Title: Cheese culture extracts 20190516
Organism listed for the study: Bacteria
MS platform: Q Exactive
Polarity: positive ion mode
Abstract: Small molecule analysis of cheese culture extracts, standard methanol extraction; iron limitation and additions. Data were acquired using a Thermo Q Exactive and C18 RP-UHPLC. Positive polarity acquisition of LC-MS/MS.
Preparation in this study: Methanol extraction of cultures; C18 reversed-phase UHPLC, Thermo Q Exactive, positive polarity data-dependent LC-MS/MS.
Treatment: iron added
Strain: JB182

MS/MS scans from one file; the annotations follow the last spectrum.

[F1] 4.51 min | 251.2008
57.0704:31[C4H9+] 67.0547:86[C5H7+] 81.0701:100[C6H9+] 85.0650:42[C5H9O+] 93.0700:37[C7H9+] 95.0857:78[C7H11+] 107.0857:38[C8H11+] 109.1013:56[C8H13+] 121.1014:47[C9H13+] 123.1169:38[C9H15+] 133.1012:33[C10H13+] 135.1169:31[C10H15+] 137.1324:18[C10H17+] 149.0963:26[C10H13O+] 149.1327:20[C11H17+] 215.1795:22[C16H23+ loss of 2 H2O] 233.1894:25[C16H25O+ loss of H2O] 251.2003:92[precursor]
[F2] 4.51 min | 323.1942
84.0446:1 84.0808:1 93.0700:1 123.0529:4[C4H8N2NaO+] 124.0370:2[C4H7NNaO2+] 126.0914:1 130.0500:2 147.0766:1 151.0479:15[C5H8N2NaO2+] 152.0319:15[C5H7NNaO3+] 153.0159:1 169.0585:19[C5H10N2NaO3+] 177.1275:1 278.1724:1[C14H25NNaO3+ loss of CH3NO] 305.1835:1[C15H26N2NaO3+ loss of H2O] 306.1679:9[C15H25NNaO4+ loss of NH3] 323.1944:100[precursor]
[F3] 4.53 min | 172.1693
57.0704:7[C4H9+] 69.0703:2[C5H9+] 71.0495:1 71.0859:3[C5H11+] 74.0603:7[C3H8NO+ loss of C7H14] 83.0856:1 84.0446:2 85.0478:2 85.1014:2[C6H13+ loss of C4H9NO] 88.0758:24[C4H10NO+ loss of C6H12] 95.0856:1 100.0757:1[C5H10NO+ loss of C5H12] 102.0914:13[C5H12NO+ loss of C5H10] 116.1071:3[C6H14NO+ loss of C4H8] 130.0501:1 130.1227:1 131.0536:3 172.1697:100[precursor]
[F4] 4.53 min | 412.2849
76.0396:51[C2H6NO2+] 107.0857:13[C8H11+] 133.1012:10[C10H13+] 145.1012:10[C11H13+] 157.1015:11[C12H13+] 158.0813:32[C7H12NO3+] 159.1172:17[C12H15+] 185.1328:10[C14H17+] 199.1481:18[C15H19+] 209.1327:40[C16H17+] 211.1481:14[C16H19+] 213.1637:23[C16H21+] 225.1640:14[C17H21+] 227.1437:28[C16H19O+] 227.1784:16 241.1949:13[C18H25+] 319.2426:66[C24H31+ loss of C2H7NO3] 337.2540:100[C24H33O+ loss of C2H5NO2]
[F5] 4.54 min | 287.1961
57.0705:12[C4H9+] 67.0546:5[C5H7+] 69.0703:3 70.0292:3 71.0859:20[C5H11+] 74.0240:5[C2H4NO2+] 81.0701:15[C6H9+] 85.1014:12[C6H13+] 87.0555:55[C3H7N2O+] 88.0394:56[C3H6NO2+] 95.0857:15[C7H11+] 116.0345:8[C4H6NO3+] 133.0609:100[C4H9N2O3+] 137.1326:5[C10H17+] 155.1432:39[C10H19O+] 172.1698:10[C10H22NO+] 270.1702:41[C14H24NO4+ loss of NH3] 287.1999:3[precursor]
[F6] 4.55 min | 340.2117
57.0705:3[C4H9+] 69.0703:5[C5H9+] 70.0655:24[C4H8N+] 86.0965:3[C5H12N+] 124.0761:4[C7H10NO+] 126.0918:3[C7H12NO+] 128.0708:5[C6H10NO2+] 152.0708:17[C8H10NO2+] 153.1273:5[C10H17O+] 168.0660:5[C8H10NO3+] 178.0500:5[C9H8NO3+] 248.2018:2[C16H26NO+ loss of C2H4O4] 276.1964:17[C17H26NO2+ loss of CH2O2 + H2O] 294.2069:17[C17H28NO3+ loss of CH2O2] 304.1909:8[C18H26NO3+ loss of 2 H2O] 305.1753:4[C18H25O4+ loss of H2O + NH3] 322.2016:27[C18H28NO4+ loss of H2O] 340.2125:100[precursor]
[F7] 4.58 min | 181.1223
55.0548:19[C4H7+] 57.0704:13[C4H9+] 79.0545:7[C6H7+] 81.0701:10[C6H9+] 83.0494:17[C5H7O+ loss of C6H10O] 85.0650:7[C5H9O+ loss of C6H8O] 93.0700:20[C7H9+ loss of C4H8O2] 95.0856:19[C7H11+ loss of C4H6O2] 107.0857:31[C8H11+ loss of C3H6O2] 111.0442:100[C6H7O2+ loss of C5H10] 111.0805:7[C7H11O+ loss of C4H6O] 121.1014:9[C9H13+ loss of C2H4O2] 125.0599:25[C7H9O2+ loss of C4H8] 135.0806:23[C9H11O+ loss of C2H6O] 135.1170:28[C10H15+ loss of CH2O2] 145.1013:23[C11H13+ loss of 2 H2O] 163.1119:23[C11H15O+ loss of H2O] 181.1223:31[precursor]
[F8] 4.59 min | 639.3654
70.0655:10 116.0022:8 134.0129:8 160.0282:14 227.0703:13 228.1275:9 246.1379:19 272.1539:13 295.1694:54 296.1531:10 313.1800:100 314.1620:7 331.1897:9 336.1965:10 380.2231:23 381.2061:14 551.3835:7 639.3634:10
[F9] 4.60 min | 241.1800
57.0704:36[C4H9+] 67.0546:35[C5H7+] 69.0703:51[C5H9+] 81.0701:61[C6H9+] 85.1014:75[C6H13+] 93.0700:70[C7H9+] 95.0856:62[C7H11+] 97.1013:38[C7H13+] 107.0856:59[C8H11+] 113.0599:30[C6H9O2+] 113.0962:100[C7H13O+] 121.1013:73[C9H13+] 163.1483:66[C12H19+ loss of C2H6O3] 177.1639:63[C13H21+ loss of CH2O2 + H2O] 181.1590:38[C12H21O+ loss of C2H4O2] 187.1487:44[C14H19+ loss of 3 H2O] 205.1588:56[C14H21O+ loss of 2 H2O] 223.1696:97[C14H23O2+ loss of H2O]
[F10] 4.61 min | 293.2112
81.0701:15[C6H9+] 93.0700:9[C7H9+] 95.0856:14[C7H11+] 107.0856:12[C8H11+] 119.0857:9[C9H11+] 121.1013:10[C9H13+] 123.0805:23[C8H11O+] 135.0805:10[C9H11O+] 159.1171:10[C12H15+] 163.1118:13[C11H15O+] 177.1275:16[C12H17O+] 179.1432:10[C12H19O+] 191.1432:10[C13H19O+] 237.1487:14[C14H21O3+ loss of C4H8] 247.2057:12[C17H27O+ loss of CH2O2] 257.1901:21[C18H25O+ loss of 2 H2O] 275.2008:53[C18H27O2+ loss of H2O] 293.2112:100[precursor]
[F11] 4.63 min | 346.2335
69.0706:2 70.0655:9[C4H8N+] 71.0862:3 81.0704:3 86.0602:60[C4H8NO+] 95.0859:4 114.0551:26[C5H8NO2+] 116.0707:7[C5H10NO2+] 131.0817:100[C5H11N2O2+] 132.0663:2 146.0922:4[C5H12N3O2+] 149.0923:19[C5H13N2O3+] 192.0980:29[C6H14N3O4+] 285.2180:19[C15H29N2O3+ loss of CH3NO2] 305.1209:2 328.2022:9 346.2374:3[precursor]
[F12] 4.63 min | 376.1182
118.0652:5[C8H8N+] 130.0652:6[C9H8N+] 145.0649:10[C10H9O+] 158.0603:15[C10H8NO+] 171.0441:9[C11H7O2+] 181.0887:8 185.0599:16[C12H9O2+] 199.0391:12[C12H7O3+] 213.0548:41[C13H9O3+] 236.0710:8[C15H10NO2+] 260.1072:4[C18H14NO+] 274.1230:37[C19H16NO+] 284.1072:42[C20H14NO+ loss of C2H4O4] 302.1179:69[C20H16NO2+ loss of C2H2O3] 312.1022:31[C21H14NO2+ loss of CH2O2 + H2O] 330.1127:100[C21H16NO3+ loss of CH2O2] 358.1078:93[C22H16NO4+ loss of H2O] 376.1182:36[precursor]

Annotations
F1 (251.2008): Composition C16H27O2+; not identified further. Confidence 1.00.
F2 (323.1942): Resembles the [M+Na]+ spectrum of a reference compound (CCCC(=O)NC(CCC(N)=O)C(=O)O, m/z 239.1002); the precursor differs by +C6H12. Ion C15H28N2NaO4+, neutral C15H28N2O4.
F3 (172.1693): Ion C10H22NO+, likely [M+H]+ of C10H21NO; structure open. Class: Fatty Acyls.
Ranked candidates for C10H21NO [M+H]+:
  Decanamide, CCCCCCCCCC(N)=O, p=0.58
  none of these, p=0.42
F4 (412.2849): Composition C26H38NO3+; not identified further.
F5 (287.1961): Ion C14H27N2O4+, likely [M+H]+ of C14H26N2O4; structure open. Confidence 0.99.
Ranked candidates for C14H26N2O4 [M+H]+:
  Asn-C10:0, CCCCCCCCCC(=O)NC(CC(N)=O)C(=O)O (in silico), p=0.11
  2-amino-4-(decanoylamino)-4-oxobutanoic acid, CCCCCCCCCC(=O)NC(=O)CC(N)C(=O)O, p=0.03
  none of these, p=0.86
F6 (340.2117): Composition C18H30NO5+; not identified further. Confidence 0.99.
F7 (181.1223): Ion C11H17O2+, likely [M+H]+ of C11H16O2; structure open.
F8 (639.3654): No annotation.
F9 (241.1800): Composition C14H25O3+; not identified further.
F10 (293.2112): Composition C18H29O3+; not identified further. Confidence 1.00.
F11 (346.2335): Ion C16H32N3O5+, likely [M+H]+ of C16H31N3O5; structure open. Confidence 0.99.
F12 (376.1182): Composition C22H18NO5+; not identified further.
